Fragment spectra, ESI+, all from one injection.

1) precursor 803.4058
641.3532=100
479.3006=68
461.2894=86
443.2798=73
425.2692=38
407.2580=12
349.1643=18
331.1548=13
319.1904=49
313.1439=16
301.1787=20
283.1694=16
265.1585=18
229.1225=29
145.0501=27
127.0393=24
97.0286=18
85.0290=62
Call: Ion formula C39H63O17+; adduct and structure open. Estimated probability 1.00. Retention time: 236 s.
Fragment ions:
85.0290: C4H5O2+
97.0286: C5H5O2+
127.0393: C6H7O3+
145.0501: C6H9O4+
229.1225: C15H17O2+
265.1585: C19H21O+
283.1694: C19H23O2+
313.1439: C19H21O4+
319.1904: C19H27O4+
331.1548: C19H23O5+
349.1643: C19H25O6+
407.2580: C27H35O3+
425.2692: C27H37O4+
443.2798: C27H39O5+
461.2894: C27H41O6+
479.3006: C27H43O7+
641.3532: C33H53O12+ loss of C6H10O5

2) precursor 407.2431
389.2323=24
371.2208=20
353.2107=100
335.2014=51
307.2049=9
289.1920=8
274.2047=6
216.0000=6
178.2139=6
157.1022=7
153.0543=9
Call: Likely formula C23H34O6 ([M+H]+, ion C23H35O6+). Likely class: Steroids and steroid derivatives. Estimated probability 0.97. Retention time: 226 s.
Fragment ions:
153.0543: C8H9O3+
157.1022: C12H13+
307.2049: C22H27O+ loss of CH8O5
335.2014: C23H27O2+ loss of H8O4
353.2107: C23H29O3+ loss of 3 H2O
371.2208: C23H31O4+ loss of 2 H2O
389.2323: C23H33O5+ loss of H2O

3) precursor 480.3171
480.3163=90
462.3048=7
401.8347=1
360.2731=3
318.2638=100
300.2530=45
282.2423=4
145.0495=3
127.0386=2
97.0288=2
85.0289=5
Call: Likely formula C23H45NO9 ([M+H]+, ion C23H46NO9+). Likely class: Fatty Acyls. Estimated probability 0.89. Retention time: 227 s.
Fragment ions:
85.0289: C4H5O2+
282.2423: C17H32NO2+ loss of C6H14O7
300.2530: C17H34NO3+ loss of C6H12O6
318.2638: C17H36NO4+ loss of C6H10O5
480.3163: precursor

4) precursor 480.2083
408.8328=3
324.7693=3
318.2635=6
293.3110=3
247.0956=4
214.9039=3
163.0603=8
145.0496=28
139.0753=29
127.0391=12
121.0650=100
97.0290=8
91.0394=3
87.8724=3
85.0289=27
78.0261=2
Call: Likely formula C20H30O12 ([M+NH4]+, ion C20H34NO12+). Estimated probability 0.99. Retention time: 211 s.
Fragment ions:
85.0289: C4H5O2+
97.0290: C5H5O2+
121.0650: C8H9O+
127.0391: C6H7O3+
139.0753: C8H11O2+
145.0496: C6H9O4+
163.0603: C6H11O5+

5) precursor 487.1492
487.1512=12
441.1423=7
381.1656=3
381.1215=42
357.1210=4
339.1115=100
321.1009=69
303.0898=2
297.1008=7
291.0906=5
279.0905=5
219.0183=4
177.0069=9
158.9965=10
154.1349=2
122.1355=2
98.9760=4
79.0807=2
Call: Unassigned. Retention time: 215 s.

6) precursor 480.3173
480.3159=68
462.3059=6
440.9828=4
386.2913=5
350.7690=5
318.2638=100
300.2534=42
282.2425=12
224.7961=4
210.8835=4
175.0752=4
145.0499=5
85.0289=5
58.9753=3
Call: Likely formula C23H45NO9 ([M+H]+, ion C23H46NO9+). Likely class: Fatty Acyls. Estimated probability 0.87. Retention time: 221 s.
Fragment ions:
85.0289: C4H5O2+
145.0499: C6H9O4+
175.0752: C11H11O2+
282.2425: C17H32NO2+ loss of C6H14O7
300.2534: C17H34NO3+ loss of C6H12O6
318.2638: C17H36NO4+ loss of C6H10O5
386.2913: C21H40NO5+ loss of C2H6O4
462.3059: C23H44NO8+ loss of H2O
480.3159: precursor

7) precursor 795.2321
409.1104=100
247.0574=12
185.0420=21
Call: Ion formula C34H44NaO20+; adduct and structure open. Estimated probability 0.97. Retention time: 234 s.
Fragment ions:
185.0420: C6H10NaO5+
247.0574: C11H12NaO5+
409.1104: C17H22NaO10+

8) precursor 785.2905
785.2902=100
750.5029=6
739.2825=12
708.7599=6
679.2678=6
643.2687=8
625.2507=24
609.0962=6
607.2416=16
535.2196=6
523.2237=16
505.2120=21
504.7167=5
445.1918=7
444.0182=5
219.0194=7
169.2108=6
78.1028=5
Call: Not annotated. Retention time: 225 s.

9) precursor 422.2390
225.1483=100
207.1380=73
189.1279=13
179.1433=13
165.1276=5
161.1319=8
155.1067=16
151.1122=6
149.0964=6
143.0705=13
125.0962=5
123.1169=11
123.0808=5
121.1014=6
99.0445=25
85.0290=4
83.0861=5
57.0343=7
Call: Likely formula C19H32O9 ([M+NH4]+, ion C19H36NO9+). Estimated probability 0.95. Retention time: 204 s.
Fragment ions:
57.0343: C3H5O+
83.0861: C6H11+
85.0290: C4H5O2+
99.0445: C5H7O2+
121.1014: C9H13+
123.0808: C8H11O+
123.1169: C9H15+
125.0962: C8H13O+
143.0705: C7H11O3+
149.0964: C10H13O+
151.1122: C10H15O+
155.1067: C9H15O2+
161.1319: C12H17+
165.1276: C11H17O+
179.1433: C12H19O+
189.1279: C13H17O+
207.1380: C13H19O2+
225.1483: C13H21O3+ loss of C6H15NO6

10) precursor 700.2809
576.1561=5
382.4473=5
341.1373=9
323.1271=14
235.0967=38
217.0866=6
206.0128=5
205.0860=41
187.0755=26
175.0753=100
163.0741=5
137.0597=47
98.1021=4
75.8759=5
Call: [M+NH4]+, C32H42O16, COc1cc(C2OCC3C(c4ccc(OC5OC(CO)C(O)C(O)C5O)c(OC)c4)OCC23)ccc1OC1OC(CO)C(O)C(O)C1O, Pinoresinol diglucoside [level 2] Regioisomers cannot be ruled out by MS2. Belongs to Lignans, neolignans and related compounds / Lignan glycosides. Retention time: 233 s.
Fragment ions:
137.0597: C8H9O2+
175.0753: C11H11O2+
187.0755: C12H11O2+
205.0860: C12H13O3+
217.0866: C13H13O3+
235.0967: C13H15O4+
323.1271: C20H19O4+

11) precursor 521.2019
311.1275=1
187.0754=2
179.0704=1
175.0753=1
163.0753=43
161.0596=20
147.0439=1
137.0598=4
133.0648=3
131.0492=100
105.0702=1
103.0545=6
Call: Ion formula C26H33O11+; adduct and structure open. Estimated probability 1.00. Retention time: 228 s.
Fragment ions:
103.0545: C8H7+
131.0492: C9H7O+
137.0598: C8H9O2+
161.0596: C10H9O2+
163.0753: C10H11O2+

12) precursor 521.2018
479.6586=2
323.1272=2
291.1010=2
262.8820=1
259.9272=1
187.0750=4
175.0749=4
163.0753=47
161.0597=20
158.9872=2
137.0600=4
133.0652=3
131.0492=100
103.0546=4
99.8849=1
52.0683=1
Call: Ion formula C26H33O11+; adduct and structure open. Estimated probability 1.00. Retention time: 233 s.
Fragment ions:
131.0492: C9H7O+
161.0597: C10H9O2+
163.0753: C10H11O2+
175.0749: C11H11O2+

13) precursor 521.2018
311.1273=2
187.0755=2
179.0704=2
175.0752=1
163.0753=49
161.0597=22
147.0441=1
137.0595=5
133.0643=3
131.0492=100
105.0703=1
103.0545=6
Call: Ion formula C26H33O11+; adduct and structure open. Estimated probability 1.00. Retention time: 229 s.
Fragment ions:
103.0545: C8H7+
131.0492: C9H7O+
137.0595: C8H9O2+
161.0597: C10H9O2+
163.0753: C10H11O2+

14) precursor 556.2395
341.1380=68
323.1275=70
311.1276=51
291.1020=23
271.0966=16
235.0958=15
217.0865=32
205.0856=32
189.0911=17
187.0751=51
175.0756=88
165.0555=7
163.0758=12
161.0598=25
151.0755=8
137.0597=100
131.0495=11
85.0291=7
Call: [M+NH4]+ of C26H34O12: COc1cc(C(O)C2COC(c3ccc(OC4OC(CO)C(O)C(O)C4O)c(OC)c3)C2CO)ccc1O, or an isomer much like it. Likely class: Lignan glycosides. Estimated probability 0.92. Retention time: 222 s.
Fragment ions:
85.0291: C4H5O2+
131.0495: C9H7O+
137.0597: C8H9O2+
151.0755: C9H11O2+
161.0598: C10H9O2+
163.0758: C10H11O2+
165.0555: C9H9O3+
175.0756: C11H11O2+
187.0751: C12H11O2+
189.0911: C12H13O2+
205.0856: C12H13O3+
217.0865: C13H13O3+
235.0958: C13H15O4+
271.0966: C16H15O4+
291.1020: C19H15O3+
Chance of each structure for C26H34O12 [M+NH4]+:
0.08 olivil 4-O-glucopyranoside, COc1cc(CC2(O)COC(c3ccc(OC4OC(CO)C(O)C(O)C4O)c(OC)c3)C2CO)ccc1O
0.08 COc1cc(C(O)C2COC(c3ccc(OC4OC(CO)C(O)C(O)C4O)c(OC)c3)C2CO)ccc1O
0.06 Olivil 4'-O-glucoside, COc1cc(C2OCC(O)(Cc3ccc(OC4OC(CO)C(O)C(O)C4O)c(OC)c3)C2CO)ccc1O
0.05 COc1cc2c(cc1O)CC(O)(CO)C(CO)C2c1ccc(OC2OC(CO)C(O)C(O)C2O)c(OC)c1
0.04 Tanegoside (Not validated), COc1cc(C2OCC(C(OC3OC(CO)C(O)C(O)C3O)c3ccc(O)c(OC)c3)C2CO)ccc1O
0.69 none of these

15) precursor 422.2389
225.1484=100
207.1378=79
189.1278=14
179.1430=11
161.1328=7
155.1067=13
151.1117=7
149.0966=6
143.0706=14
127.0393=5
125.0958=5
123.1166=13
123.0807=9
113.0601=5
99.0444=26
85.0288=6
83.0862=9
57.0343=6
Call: Likely formula C19H32O9 ([M+NH4]+, ion C19H36NO9+). Estimated probability 0.94. Retention time: 204 s.
Fragment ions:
57.0343: C3H5O+
83.0862: C6H11+
85.0288: C4H5O2+
99.0444: C5H7O2+
113.0601: C6H9O2+
123.0807: C8H11O+
123.1166: C9H15+
125.0958: C8H13O+
127.0393: C6H7O3+
143.0706: C7H11O3+
149.0966: C10H13O+
151.1117: C10H15O+
155.1067: C9H15O2+
161.1328: C12H17+
179.1430: C12H19O+
189.1278: C13H17O+
207.1378: C13H19O2+
225.1484: C13H21O3+ loss of C6H15NO6

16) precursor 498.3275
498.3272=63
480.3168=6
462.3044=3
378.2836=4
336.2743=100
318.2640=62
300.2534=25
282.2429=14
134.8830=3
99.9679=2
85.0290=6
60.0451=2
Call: Likely formula C23H47NO10 ([M+H]+, ion C23H48NO10+). Likely class: Fatty Acyls. Estimated probability 0.96. Retention time: 231 s.
Fragment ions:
85.0290: C4H5O2+
300.2534: C17H34NO3+ loss of C6H14O7
318.2640: C17H36NO4+ loss of C6H12O6
336.2743: C17H38NO5+ loss of C6H10O5
480.3168: C23H46NO9+ loss of H2O
498.3272: precursor

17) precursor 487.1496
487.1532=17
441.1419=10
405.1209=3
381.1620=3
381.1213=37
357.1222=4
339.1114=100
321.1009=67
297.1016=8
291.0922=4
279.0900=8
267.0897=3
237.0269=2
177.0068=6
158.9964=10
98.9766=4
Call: Unknown. Retention time: 214 s.

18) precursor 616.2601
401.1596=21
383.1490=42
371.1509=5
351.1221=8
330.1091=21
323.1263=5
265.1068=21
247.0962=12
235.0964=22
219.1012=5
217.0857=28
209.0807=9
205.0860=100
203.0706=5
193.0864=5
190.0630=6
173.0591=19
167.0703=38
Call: Likely formula C28H38O14 ([M+NH4]+, ion C28H42NO14+). Likely class: Lignan glycosides. Estimated probability 0.97. Retention time: 232 s.
Fragment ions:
167.0703: C9H11O3+
173.0591: C11H9O2+
193.0864: C11H13O3+
203.0706: C12H11O3+
205.0860: C12H13O3+
209.0807: C11H13O4+
217.0857: C13H13O3+
219.1012: C13H15O3+
235.0964: C13H15O4+
247.0962: C14H15O4+
265.1068: C14H17O5+
330.1091: C18H18O6+•

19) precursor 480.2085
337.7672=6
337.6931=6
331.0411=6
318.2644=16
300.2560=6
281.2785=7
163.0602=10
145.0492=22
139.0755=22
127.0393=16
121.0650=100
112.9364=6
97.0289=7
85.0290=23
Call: Likely formula C20H30O12 ([M+NH4]+, ion C20H34NO12+). Estimated probability 0.97. Retention time: 212 s.
Fragment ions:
85.0290: C4H5O2+
97.0289: C5H5O2+
121.0650: C8H9O+
127.0393: C6H7O3+
139.0755: C8H11O2+
145.0492: C6H9O4+
163.0602: C6H11O5+

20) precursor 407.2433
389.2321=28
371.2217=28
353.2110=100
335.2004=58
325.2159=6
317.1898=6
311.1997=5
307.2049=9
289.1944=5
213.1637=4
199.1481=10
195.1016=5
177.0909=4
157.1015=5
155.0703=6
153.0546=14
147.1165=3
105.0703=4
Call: Ion formula C23H35O6+; adduct and structure open. Likely class: Steroids and steroid derivatives. Estimated probability 1.00. Retention time: 224 s.
Fragment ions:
105.0703: C8H9+
153.0546: C8H9O3+
155.0703: C8H11O3+
157.1015: C12H13+
177.0909: C11H13O2+
195.1016: C11H15O3+
199.1481: C15H19+
213.1637: C16H21+ loss of C7H14O6
289.1944: C22H25+ loss of CH10O6
307.2049: C22H27O+ loss of CH8O5
317.1898: C23H25O+ loss of H10O5
325.2159: C22H29O2+ loss of CH6O4
335.2004: C23H27O2+ loss of H8O4
353.2110: C23H29O3+ loss of 3 H2O
371.2217: C23H31O4+ loss of 2 H2O
389.2321: C23H33O5+ loss of H2O

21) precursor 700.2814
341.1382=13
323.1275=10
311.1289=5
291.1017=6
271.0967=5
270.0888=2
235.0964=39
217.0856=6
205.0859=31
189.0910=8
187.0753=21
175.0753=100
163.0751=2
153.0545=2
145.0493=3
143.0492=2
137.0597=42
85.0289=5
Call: C32H42O16, seen as [M+NH4]+. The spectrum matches Pinoresinol diglucoside, COc1cc(C2OCC3C(c4ccc(OC5OC(CO)C(O)C(O)C5O)c(OC)c4)OCC23)ccc1OC1OC(CO)C(O)C(O)C1O (MSI level 2). Isomers are not excluded. Retention time: 232 s.
Fragment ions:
85.0289: C4H5O2+
137.0597: C8H9O2+
143.0492: C10H7O+
153.0545: C8H9O3+
175.0753: C11H11O2+
187.0753: C12H11O2+
189.0910: C12H13O2+
205.0859: C12H13O3+
217.0856: C13H13O3+
235.0964: C13H15O4+
271.0967: C16H15O4+
291.1017: C19H15O3+
311.1289: C19H19O4+
323.1275: C20H19O4+
341.1382: C20H21O5+

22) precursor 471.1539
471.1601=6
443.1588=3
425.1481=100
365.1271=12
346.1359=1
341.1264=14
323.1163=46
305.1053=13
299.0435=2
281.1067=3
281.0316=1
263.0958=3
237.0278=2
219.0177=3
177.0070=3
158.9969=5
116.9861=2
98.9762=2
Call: No annotation. Retention time: 236 s.

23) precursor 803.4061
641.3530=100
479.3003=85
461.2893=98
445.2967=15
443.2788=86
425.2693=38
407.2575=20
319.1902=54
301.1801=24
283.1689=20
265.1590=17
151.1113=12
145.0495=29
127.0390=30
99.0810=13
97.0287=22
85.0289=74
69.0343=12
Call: Ion formula C39H63O17+; adduct and structure open. Likely class: Steroids and steroid derivatives. Estimated probability 1.00. Retention time: 235 s.
Fragment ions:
69.0343: C4H5O+
85.0289: C4H5O2+
97.0287: C5H5O2+
99.0810: C6H11O+
127.0390: C6H7O3+
145.0495: C6H9O4+
151.1113: C10H15O+
265.1590: C19H21O+
283.1689: C19H23O2+
301.1801: C19H25O3+
319.1902: C19H27O4+
407.2575: C27H35O3+
425.2693: C27H37O4+
443.2788: C27H39O5+
461.2893: C27H41O6+
479.3003: C27H43O7+
641.3530: C33H53O12+ loss of C6H10O5

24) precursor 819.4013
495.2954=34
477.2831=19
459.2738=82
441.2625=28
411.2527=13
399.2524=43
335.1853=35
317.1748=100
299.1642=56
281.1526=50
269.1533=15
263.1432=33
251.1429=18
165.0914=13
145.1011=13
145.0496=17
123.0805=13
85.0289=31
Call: Likely formula C39H62O18 ([M+H]+, ion C39H63O18+). Likely class: Steroids and steroid derivatives. Estimated probability 0.90. Retention time: 230 s.
Fragment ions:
85.0289: C4H5O2+
123.0805: C8H11O+
145.0496: C6H9O4+
145.1011: C11H13+
165.0914: C10H13O2+
251.1429: C18H19O+
263.1432: C19H19O+
269.1533: C18H21O2+
299.1642: C19H23O3+
317.1748: C19H25O4+
335.1853: C19H27O5+
399.2524: C25H35O4+
411.2527: C26H35O4+
459.2738: C27H39O6+
495.2954: C27H43O8+

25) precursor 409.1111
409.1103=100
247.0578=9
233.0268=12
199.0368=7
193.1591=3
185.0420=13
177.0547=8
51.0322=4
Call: Likely formula C17H22O10 ([M+Na]+, ion C17H22NaO10+). Estimated probability 0.95. Retention time: 219 s.
Fragment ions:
177.0547: C10H9O3+
185.0420: C6H10NaO5+
193.1591: C13H21O+
199.0368: C10H8NaO3+
233.0268: C6H10NaO8+ loss of C11H12O2
247.0578: C11H12NaO5+ loss of C6H10O5
409.1103: precursor

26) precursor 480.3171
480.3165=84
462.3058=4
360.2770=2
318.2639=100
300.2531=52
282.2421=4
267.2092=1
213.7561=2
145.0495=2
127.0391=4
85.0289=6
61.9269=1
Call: Ion formula C23H46NO9+; adduct and structure open. Estimated probability 0.97. Retention time: 225 s.
Fragment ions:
85.0289: C4H5O2+
127.0391: C6H7O3+
282.2421: C17H32NO2+ loss of C6H14O7
300.2531: C17H34NO3+ loss of C6H12O6
318.2639: C17H36NO4+ loss of C6H10O5
480.3165: precursor

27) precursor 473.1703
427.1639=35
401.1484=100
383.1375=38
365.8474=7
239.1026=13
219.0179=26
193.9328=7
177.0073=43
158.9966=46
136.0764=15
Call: Not annotated. Retention time: 223 s.

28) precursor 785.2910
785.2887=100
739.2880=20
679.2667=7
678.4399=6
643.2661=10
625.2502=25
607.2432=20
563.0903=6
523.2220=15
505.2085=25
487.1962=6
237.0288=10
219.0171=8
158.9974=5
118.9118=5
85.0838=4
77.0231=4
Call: Not annotated. Retention time: 224 s.

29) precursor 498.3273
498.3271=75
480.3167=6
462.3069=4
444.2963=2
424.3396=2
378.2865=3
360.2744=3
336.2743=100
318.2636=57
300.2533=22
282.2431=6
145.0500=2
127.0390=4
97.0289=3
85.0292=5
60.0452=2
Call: Ion formula C23H48NO10+; adduct and structure open. Likely class: Fatty Acyls. Estimated probability 0.98. Retention time: 232 s.
Fragment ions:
85.0292: C4H5O2+
127.0390: C6H7O3+
300.2533: C17H34NO3+ loss of C6H14O7
318.2636: C17H36NO4+ loss of C6H12O6
336.2743: C17H38NO5+ loss of C6H10O5
462.3069: C23H44NO8+ loss of 2 H2O
480.3167: C23H46NO9+ loss of H2O
498.3271: precursor

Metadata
Source: Rohdea japonica
Acquired on: Orbitrap Fusion
Study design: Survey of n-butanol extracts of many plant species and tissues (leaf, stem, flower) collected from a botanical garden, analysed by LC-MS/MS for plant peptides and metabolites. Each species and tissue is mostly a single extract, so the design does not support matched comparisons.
Material: leaf
Setting: botanical garden, adult live plants
Project: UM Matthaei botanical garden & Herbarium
Keywords: Plant peptides
